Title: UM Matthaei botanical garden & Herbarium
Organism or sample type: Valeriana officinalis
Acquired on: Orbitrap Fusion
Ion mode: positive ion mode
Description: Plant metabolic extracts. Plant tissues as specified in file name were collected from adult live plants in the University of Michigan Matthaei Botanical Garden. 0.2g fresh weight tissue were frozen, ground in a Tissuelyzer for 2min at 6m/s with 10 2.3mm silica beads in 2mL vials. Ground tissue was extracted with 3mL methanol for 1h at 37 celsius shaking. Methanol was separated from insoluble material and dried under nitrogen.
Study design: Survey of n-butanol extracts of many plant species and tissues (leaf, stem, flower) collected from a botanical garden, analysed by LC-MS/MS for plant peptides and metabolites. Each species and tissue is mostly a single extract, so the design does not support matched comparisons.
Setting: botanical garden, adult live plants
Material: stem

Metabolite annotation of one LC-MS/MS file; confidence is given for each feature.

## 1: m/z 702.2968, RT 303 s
97.0288 628 C5H5O2+
107.0859 139 C8H11+
121.0651 301 C8H9O+
121.1013 420 C9H13+
137.0961 493 C9H13O+
147.0806 161 C10H11O+
149.0962 333 C10H13O+
165.0909 999 C10H13O2+
175.0754 325 C11H11O2+
183.1015 449 C10H15O3+
189.0910 249 C12H13O2+
201.1121 504 C10H17O4+
205.0860 605 C12H13O3+
211.0963 364 C11H15O4+
215.1061 199 C14H15O2+
217.0860 230 C13H13O3+
225.0911 248 C15H13O2+
235.0963 312 C13H15O4+
243.1015 644 C15H15O3+
259.0960 136 C15H15O4+
261.1122 320 C15H17O4+
271.0963 353 C16H15O4+
289.1068 751 C16H17O5+
307.1176 356 C16H19O6+
435.2014 317 C23H31O8+
471.2003 181
489.2114 424 C26H33O9+
507.2218 136 C26H35O10+
Best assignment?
C32H48NO16+; most likely C32H44O16 as [M+NH4]+. No structure assigned. Estimated probability 0.95.

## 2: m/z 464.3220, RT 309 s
71.0498 166 C4H7O+
81.0706 106 C6H9+
83.0861 47 C6H11+
85.0289 44 C4H5O2+
93.0706 80 C7H9+
95.0859 142 C7H11+
105.0704 95 C8H9+
107.0856 151 C8H11+
109.1013 193 C8H13+
113.8930 47
119.0857 447 C9H11+
121.1015 60 C9H13+
123.1171 182 C9H15+
127.1121 314 C8H15O+
133.1010 257 C10H13+
135.1168 674 C10H15+
137.0961 44 C9H13O+
139.1115 54 C9H15O+
143.1064 294 C8H15O2+
147.1167 193 C11H15+
149.1327 60 C11H17+
153.1275 137 C10H17O+
161.1322 121 C12H17+
163.1484 53 C12H19+
203.1795 811 C15H23+
221.1901 999 C15H25O+
288.0593 59
338.1529 56
Best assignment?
C23H46NO8+; most likely C23H42O8 as [M+NH4]+. No structure assigned. Estimated probability 0.97.

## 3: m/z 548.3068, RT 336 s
81.0704 213 C6H9+
93.0703 34
95.0859 73 C7H11+
97.1017 36
109.1017 37
123.1170 843 C9H15+
133.1015 32
137.0963 118 C9H13O+
141.1270 58 C9H17O+
151.1118 380 C10H15O+
165.0910 188 C10H13O2+
169.1223 999 C10H17O2+
183.1016 160 C10H15O3+
187.1328 480 C10H19O3+
201.1121 680 C10H17O4+
369.2270 431 C20H33O6+
Which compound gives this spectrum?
C26H46NO11+; most likely C26H42O11 as [M+NH4]+. No structure assigned. Estimated probability 0.98.

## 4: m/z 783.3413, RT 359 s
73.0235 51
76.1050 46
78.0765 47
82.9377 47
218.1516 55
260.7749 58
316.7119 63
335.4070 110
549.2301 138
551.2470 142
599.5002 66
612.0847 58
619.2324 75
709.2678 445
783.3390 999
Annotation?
No confident match or formula.

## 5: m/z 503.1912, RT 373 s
85.0290 168 C4H5O2+
87.9759 37
97.0285 70 C5H5O2+
127.0390 54 C6H7O3+
131.0491 256 C9H7O+
133.0646 47 C9H9O+
137.0598 364 C8H9O2+
145.0498 56 C6H9O4+
161.0594 183 C10H9O2+
163.0752 999 C10H11O2+
175.0756 131 C11H11O2+
187.0750 180 C12H11O2+
217.0868 43 C13H13O3+
233.0088 39
251.1070 64 C17H15O2+
279.1018 66 C18H15O3+
311.1277 116 C19H19O4+
315.2320 38
323.1283 53 C20H19O4+
341.1337 42
Annotation?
Ion formula C26H31O10+; adduct and structure open. Estimated probability 0.99.

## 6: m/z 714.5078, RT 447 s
71.9863 36
81.0707 92 C6H9+
93.0703 75 C7H9+
95.0860 109 C7H11+
109.1019 65 C8H13+
121.1014 92 C9H13+
123.0152 35
323.2894 39
408.0722 40
450.0421 45
518.8260 41
573.4869 999 C37H65O4+
Annotation?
Lipid: PE 34:3 (C39H72NO8P, [M+H]+).

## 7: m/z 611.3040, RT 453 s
199.0219 151 C6H8NaO6+
311.1478 31
327.1418 37
329.1569 211 C14H26NaO7+
381.1155 65 C16H22NaO9+
509.2358 999 C24H38NaO10+
611.3013 195 precursor
Annotation?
C29H48NaO12+; most likely C29H48O12 as [M+Na]+. No structure assigned. Likely class: Prenol lipids. Estimated probability 0.95.

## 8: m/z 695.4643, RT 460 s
79.0550 74 C6H7+
81.0704 146 C6H9+
82.9400 47
93.0701 70 C7H9+
95.0859 134 C7H11+
107.0859 71 C8H11+
109.1012 76 C8H13+
121.1013 88 C9H13+
131.0856 55 C10H11+
133.1010 77 C10H13+
135.1168 136 C10H15+
147.1171 100 C11H15+
149.1319 77 C11H17+
155.0103 75 C3H8O5P+
159.1170 56 C12H15+
161.1323 51 C12H17+
175.1478 87 C13H19+
243.2081 58
261.2206 139 C18H29O+
263.2364 69 C18H31O+
317.2469 107 C21H33O2+
335.2587 58 C21H35O3+
337.2725 125 C21H37O3+
339.2892 62 C21H39O3+
514.8755 52
523.4495 50
597.4871 999 C39H65O4+
616.5601 49
What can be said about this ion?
C39H68O8P+; most likely C39H67O8P as [M+H]+. No structure assigned. Likely class: Glycerophospholipids. Estimated probability 0.96.

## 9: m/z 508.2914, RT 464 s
71.0498 65 C4H7O+
85.0289 119 C4H5O2+
95.0859 39
129.0549 50 C6H9O3+
134.0600 999 C8H8NO+
136.0756 368 C8H10NO+
162.0548 210 C9H8NO2+
171.0629 67
180.0653 167 C9H10NO3+
183.1742 61 C12H23O+
280.1178 230 C14H18NO5+
318.2426 234 C20H32NO2+
344.2218 277 C21H30NO3+
362.2323 85 C21H32NO4+
Best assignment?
C27H42NO8+; most likely C27H41NO8 as [M+H]+. No structure assigned. Estimated probability 0.93.
Structure candidates for C27H41NO8 [M+H]+, most likely first: CCCCCCCCCCCC(=O)NC(=Cc1ccc(OC2OC(C)C(O)C(O)C2O)cc1)C(=O)O (in silico): 19% | something else: 81%

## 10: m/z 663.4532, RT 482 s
136.0621 38
383.1417 39 C22H24O4P+
439.2027 268 C26H32O4P+
495.2653 999 C30H40O4P+
551.2437 48
551.3285 758 C34H48O4P+
607.3909 391 C38H56O4P+
663.4543 169 precursor
What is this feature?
Level 2: Tris(2,4-di-tert-butylphenyl)phosphate | C42H63O4P | [M+H]+ | CC(C)(C)c1ccc(OP(=O)(Oc2ccc(C(C)(C)C)cc2C(C)(C)C)Oc2ccc(C(C)(C)C)cc2C(C)(C)C)c(C(C)(C)C)c1. Class: Organic acids and derivatives / Organic phosphoric acids and derivatives.

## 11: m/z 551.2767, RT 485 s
98.9845 807 H4O4P+
135.0805 71 C9H11O+
155.0467 153 C4H12O4P+
173.0961 107 C12H13O+
191.1065 999 C12H15O2+
211.1091 52 C8H20O4P+
Best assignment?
Ion formula C29H44O8P+; adduct and structure open. Estimated probability 0.91.

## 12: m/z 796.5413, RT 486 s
57.0707 354 C4H9+
87.0445 280 C4H7O2+
87.1063 37
89.0602 999 C4H9O2+
121.0650 122 C8H9O+
131.0701 190 C6H11O3+
133.0860 751 C6H13O3+
147.0804 124 C10H11O+
149.0968 49 C10H13O+
165.0910 120 C10H13O2+
175.0964 99 C8H15O4+
175.1104 57
177.1125 236 C8H17O4+
184.0731 67
191.1068 76 C12H15O2+
209.1174 53 C12H17O3+
221.1384 57 C10H21O5+
233.1897 271 C16H25O+
277.2162 417 C18H29O2+
303.2313 52 C20H31O2+
359.1982 42
779.5142 50 C40H75O14+
796.5359 95 precursor
Annotation?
C40H78NO14+; most likely C40H74O14 as [M+NH4]+. No structure assigned. Likely class: Benzene and substituted derivatives. Estimated probability 0.97.
Structure candidates for C40H74O14 [M+NH4]+, most likely first: Triton X-100.13, CC(C)(C)CC(C)(C)c1ccc(OCCOCCOCCOCCOCCOCCOCCOCCOCCOCCOCCOCCOCCO)cc1: 48% | CCCCCCCCc1ccc(OCCOCCOCCOCCOCCOCCOCCOCCOCCOCCOCCOCCOCCO)cc1: 15% | something else: 37%

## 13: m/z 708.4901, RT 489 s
57.0680 37
57.0707 276 C4H9+
87.0444 158 C4H7O2+
89.0601 712 C4H9O2+
131.0701 98 C6H11O3+
133.0859 595 C6H13O3+
147.0803 62 C10H11O+
163.1119 33
165.0909 79 C10H13O2+
175.0959 44 C8H15O4+
177.1119 199 C8H17O4+
184.0733 38
191.1064 35
233.1894 200 C16H25O+
277.2164 321 C18H29O2+
297.2271 35
321.2434 55 C20H33O3+
329.6833 31
439.2040 120
495.1939 57
495.2657 999
551.3289 985
607.3907 830
663.4521 564
676.0677 36
708.4842 79 precursor
Identity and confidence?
Ion formula C36H70NO12+; adduct and structure open. Likely class: Benzene and substituted derivatives. Estimated probability 0.93.

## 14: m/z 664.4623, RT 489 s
57.0707 358 C4H9+
87.0446 218 C4H7O2+
89.0602 999 C4H9O2+
121.0650 115 C8H9O+
131.0702 123 C6H11O3+
133.0859 941 C6H13O3+
147.0806 93 C10H11O+
149.0963 38 C10H13O+
165.0910 185 C10H13O2+
175.0966 61 C8H15O4+
177.1123 314 C8H17O4+
191.1065 60 C12H15O2+
209.1167 88 C12H17O3+
211.1328 37 C12H19O3+
221.1386 63 C10H21O5+
233.1899 277
259.2058 52
277.2160 590 C18H29O2+
321.2417 91 C20H33O3+
440.2079 37
495.2662 52
496.2697 173
535.3123 34
551.3300 34
552.3311 127
608.3955 66
647.4338 158 C34H63O11+
664.4611 156 precursor
Best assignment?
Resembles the [M+NH4]+ spectrum of Nonoxynol-9 (CCCCCCCCCc1ccc(OCCOCCOCCOCCOCCOCCOCCOCCOCCO)cc1, m/z 634.4525); the precursor differs by +CH2O. That gives C34H62O11 ([M+NH4]+). Treat the relationship as a lead only.

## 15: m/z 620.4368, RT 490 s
57.0707 382 C4H9+
87.0445 185 C4H7O2+
89.0602 999 C4H9O2+
95.0860 48
121.0650 157 C8H9O+
131.0703 106 C6H11O3+
133.0859 975 C6H13O3+
147.0803 115 C10H11O+
165.0910 219 C10H13O2+
167.1069 49
175.0963 65 C8H15O4+
177.1121 359 C8H17O4+
191.1064 60 C12H15O2+
209.1166 105 C12H17O3+
221.1385 48 C10H21O5+
233.1897 281 C16H25O+
235.1319 48
259.2057 47 C18H27O+
261.2211 78
262.2247 58
277.2160 574 C18H29O2+
321.2418 116 C20H33O3+
336.2610 65
341.3048 92
342.3076 101
491.2847 88 C24H43O10+
603.4102 186 C32H59O10+
620.4338 115 precursor
Identity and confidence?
Level 3: related to the [M+NH4]+ ion of Nonoxynol-9, CCCCCCCCCc1ccc(OCCOCCOCCOCCOCCOCCOCCOCCOCCO)cc1, with -CH2 (-14.0157 Da). Likely C32H58O10, observed as [M+NH4]+. Probably one CH2 fewer (demethylated form or lower homolog); the site is not known. Treat the relationship as a lead only.

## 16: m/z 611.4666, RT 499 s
67.0549 91 C5H7+
81.0704 183 C6H9+
93.0702 110 C7H9+
95.0859 178 C7H11+
107.0855 115 C8H11+
109.1013 116 C8H13+
119.0857 90 C9H11+
121.1010 169 C9H13+
131.0855 86 C10H11+
133.1012 164 C10H13+
135.1169 149 C10H15+
145.1010 104 C11H13+
147.1168 158 C11H15+
149.1318 107 C11H17+
159.1170 134 C12H15+
161.1325 165 C12H17+
173.1322 119 C13H17+
175.1480 93 C13H19+
241.1952 159 C18H25+
259.2054 340 C18H27O+
261.2203 75 C18H29O+
333.2409 238
335.2577 378 C21H35O3+
356.0693 73
519.4186 95 C36H55O2+
537.4310 75 C36H57O3+
593.4592 96 C39H61O4+
611.4662 999 precursor
What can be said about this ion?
Ion formula C39H63O5+; adduct and structure open. Estimated probability 0.99.

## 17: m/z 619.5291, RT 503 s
57.0706 102 C4H9+
67.0549 86 C5H7+
71.0861 87 C5H11+
81.0704 171 C6H9+
83.0861 65 C6H11+
85.1017 83 C6H13+
93.0702 57 C7H9+
95.0859 226 C7H11+
97.1016 72 C7H13+
107.0857 60 C8H11+
109.1015 151 C8H13+
121.1013 96 C9H13+
123.1169 117 C9H15+
133.1014 55 C10H13+
135.1167 104 C10H15+
145.1012 59 C11H13+
147.1167 60 C11H15+
149.1325 75 C11H17+
159.1167 64 C12H15+
163.1481 59 C12H19+
173.1324 95 C13H17+
243.2105 148 C18H27+
261.2210 664 C18H29O+
317.2470 127 C21H33O2+
335.2577 696 C21H35O3+
341.3047 999 C21H41O3+
601.5198 146 C39H69O4+
619.5260 62 precursor
Which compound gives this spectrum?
C39H71O5+; most likely C39H70O5 as [M+H]+. No structure assigned. Likely class: Glycerolipids. Estimated probability 1.00.

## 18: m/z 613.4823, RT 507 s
67.0549 101 C5H7+
81.0705 129 C6H9+
93.0704 80 C7H9+
95.0859 173 C7H11+
107.0857 74 C8H11+
109.1013 169 C8H13+
119.0856 77 C9H11+
121.1013 102 C9H13+
123.1170 96 C9H15+
131.0856 58 C10H11+
133.1014 60 C10H13+
135.1169 126 C10H15+
145.1016 65 C11H13+
147.1168 106 C11H15+
149.1323 86 C11H17+
159.1168 88 C12H15+
161.1327 107 C12H17+
173.1323 102 C13H17+
175.1484 59 C13H19+
187.1476 58 C14H19+
259.2059 114 C18H27O+
261.2211 185 C18H29O+
333.2426 109 C21H33O3+
335.2578 279 C21H35O3+
337.2733 122 C21H37O3+
521.4366 92 C36H57O2+
595.4715 113 C39H63O4+
613.4830 999 precursor
Annotation?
C39H65O5+; most likely C39H64O5 as [M+H]+. No structure assigned. Likely class: Glycerolipids. Estimated probability 0.96.

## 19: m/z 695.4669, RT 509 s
67.0549 73 C5H7+
69.8865 62
79.0551 76 C6H7+
81.0704 190 C6H9+
82.9228 84
93.0702 65 C7H9+
95.0860 145 C7H11+
109.1015 109 C8H13+
121.1012 79 C9H13+
133.1010 98 C10H13+
149.1332 77 C11H17+
155.0102 145 C3H8O5P+
161.1327 68 C12H17+
162.8811 65
173.0216 64 C3H10O6P+
195.9896 67
199.0017 69
261.2220 211 C18H29O+
263.2352 99
317.2471 148 C21H33O2+
335.2562 181
337.2727 163 C21H37O3+
374.9897 92
523.4543 67
593.8384 70
597.4875 999 C39H65O4+
662.5489 72
669.0217 68
What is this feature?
C39H68O8P+; most likely C39H67O8P as [M+H]+. No structure assigned. Likely class: Glycerophospholipids. Estimated probability 0.94.
